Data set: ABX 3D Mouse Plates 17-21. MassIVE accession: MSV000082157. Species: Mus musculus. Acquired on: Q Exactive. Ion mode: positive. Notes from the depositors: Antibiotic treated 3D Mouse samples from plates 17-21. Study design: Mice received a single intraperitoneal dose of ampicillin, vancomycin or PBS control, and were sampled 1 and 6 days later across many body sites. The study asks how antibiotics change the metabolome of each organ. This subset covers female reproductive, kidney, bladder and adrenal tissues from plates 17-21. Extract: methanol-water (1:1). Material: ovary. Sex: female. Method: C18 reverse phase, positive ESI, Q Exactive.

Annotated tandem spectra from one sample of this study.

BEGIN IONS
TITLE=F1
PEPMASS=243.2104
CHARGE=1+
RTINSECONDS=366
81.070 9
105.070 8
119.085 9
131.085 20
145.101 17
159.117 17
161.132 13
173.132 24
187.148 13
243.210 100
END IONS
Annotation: Composition C18H27+; not identified further.
Annotated peaks: m/z 243.210 C18H27+ (precursor); m/z 187.148 C14H19+ (loss of C4H8); m/z 173.132 C13H17+ (loss of C5H10); m/z 161.132 C12H17+ (loss of C6H10); m/z 159.117 C12H15+ (loss of C6H12); m/z 145.101 C11H13+ (loss of C7H14); m/z 131.085 C10H11+ (loss of C8H16); m/z 119.085 C9H11+ (loss of C9H16); m/z 105.070 C8H9+ (loss of C10H18); m/z 81.070 C6H9+ (loss of C12H18)

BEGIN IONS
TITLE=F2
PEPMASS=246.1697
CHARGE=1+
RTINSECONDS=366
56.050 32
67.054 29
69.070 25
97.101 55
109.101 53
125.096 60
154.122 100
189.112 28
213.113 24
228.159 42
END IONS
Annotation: Composition C12H24NO4+; not identified further.
Annotated peaks: m/z 228.159 C12H22NO3+ (loss of H2O); m/z 189.112 C9H17O4+ (loss of C3H7N); m/z 154.122 C9H16NO+ (loss of C3H8O3); m/z 125.096 C8H13O+ (loss of C4H11NO3); m/z 109.101 C8H13+ (loss of C4H11NO4); m/z 97.101 C7H13+ (loss of C5H11NO4); m/z 69.070 C5H9+ (loss of C7H15NO4); m/z 67.054 C5H7+ (loss of C7H17NO4); m/z 56.050 C3H6N+ (loss of C9H18O4)

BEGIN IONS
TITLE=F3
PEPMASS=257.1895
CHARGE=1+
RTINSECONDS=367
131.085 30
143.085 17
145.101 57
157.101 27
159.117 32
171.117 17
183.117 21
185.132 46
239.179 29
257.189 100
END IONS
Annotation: Composition C18H25O+; not identified further.
Annotated peaks: m/z 257.189 C18H25O+ (precursor); m/z 239.179 C18H23+ (loss of H2O); m/z 185.132 C14H17+ (loss of C4H8O); m/z 183.117 C14H15+ (loss of C4H10O); m/z 171.117 C13H15+ (loss of C5H10O); m/z 159.117 C12H15+ (loss of C6H10O); m/z 157.101 C12H13+ (loss of C6H12O); m/z 145.101 C11H13+ (loss of C7H12O); m/z 143.085 C11H11+ (loss of C7H14O); m/z 131.085 C10H11+ (loss of C8H14O)

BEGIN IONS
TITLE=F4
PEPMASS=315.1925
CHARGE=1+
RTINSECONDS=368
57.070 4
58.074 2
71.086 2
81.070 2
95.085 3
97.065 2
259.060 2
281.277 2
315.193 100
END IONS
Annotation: Composition C18H28NaO3+; not identified further. This ion alone may not settle the call.
Annotated peaks: m/z 315.193 C18H28NaO3+ (precursor); m/z 97.065 C6H9O+; m/z 95.085 C7H11+; m/z 81.070 C6H9+; m/z 71.086 C5H11+; m/z 57.070 C4H9+

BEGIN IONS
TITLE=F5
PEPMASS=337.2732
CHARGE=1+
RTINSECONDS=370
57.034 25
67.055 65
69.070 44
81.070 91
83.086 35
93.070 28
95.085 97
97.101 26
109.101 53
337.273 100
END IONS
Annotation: Composition C21H37O3+; not identified further.
Annotated peaks: m/z 337.273 C21H37O3+ (precursor); m/z 109.101 C8H13+; m/z 97.101 C7H13+; m/z 95.085 C7H11+; m/z 93.070 C7H9+; m/z 83.086 C6H11+; m/z 81.070 C6H9+; m/z 69.070 C5H9+; m/z 67.055 C5H7+; m/z 57.034 C3H5O+

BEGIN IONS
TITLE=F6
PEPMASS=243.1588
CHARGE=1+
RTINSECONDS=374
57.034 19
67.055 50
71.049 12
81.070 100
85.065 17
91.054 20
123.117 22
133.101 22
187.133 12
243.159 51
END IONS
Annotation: Composition C13H23O4+; not identified further.
Annotated peaks: m/z 243.159 C13H23O4+ (precursor); m/z 187.133 C10H19O3+ (loss of C3H4O); m/z 133.101 C10H13+ (loss of C3H10O4); m/z 123.117 C9H15+ (loss of C4H8O4); m/z 91.054 C7H7+ (loss of C6H16O4); m/z 85.065 C5H9O+ (loss of C8H14O3); m/z 81.070 C6H9+ (loss of C7H14O4); m/z 71.049 C4H7O+ (loss of C9H16O3); m/z 67.055 C5H7+ (loss of C8H16O4); m/z 57.034 C3H5O+ (loss of C10H18O3)
Possible structures for C13H22O4 [M+H]+ (probability): O=C(CCCCCCCC1CO1)OCC1CO1 (in silico) 0.08; something else 0.92

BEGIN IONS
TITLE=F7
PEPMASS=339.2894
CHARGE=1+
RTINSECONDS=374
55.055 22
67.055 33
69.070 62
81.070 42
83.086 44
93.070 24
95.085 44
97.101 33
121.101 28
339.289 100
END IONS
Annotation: Composition C21H39O3+; not identified further. Likely class: Glycerolipids.
Annotated peaks: m/z 339.289 C21H39O3+ (precursor); m/z 121.101 C9H13+; m/z 97.101 C7H13+; m/z 95.085 C7H11+; m/z 93.070 C7H9+; m/z 83.086 C6H11+; m/z 81.070 C6H9+; m/z 69.070 C5H9+; m/z 67.055 C5H7+; m/z 55.055 C4H7+

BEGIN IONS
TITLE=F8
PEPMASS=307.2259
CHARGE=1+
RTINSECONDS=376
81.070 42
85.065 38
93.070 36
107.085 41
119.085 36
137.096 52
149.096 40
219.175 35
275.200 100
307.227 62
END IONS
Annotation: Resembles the [M+H-H2O]+ spectrum of FA 18:3;O2 (m/z 293.2111); the precursor differs by +CH2. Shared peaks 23, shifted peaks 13. That gives C19H31O3+. Probably one more CH2 (methylated form or homolog); the site is not known. Treat the relationship as a lead only.
Annotated peaks: m/z 307.227 C19H31O3+ (precursor); m/z 275.200 C18H27O2+ (loss of CH4O); m/z 149.096 C10H13O+ (loss of C9H18O2); m/z 137.096 C9H13O+ (loss of C10H18O2); m/z 119.085 C9H11+ (loss of C10H20O3); m/z 107.085 C8H11+; m/z 93.070 C7H9+; m/z 85.065 C5H9O+; m/z 81.070 C6H9+
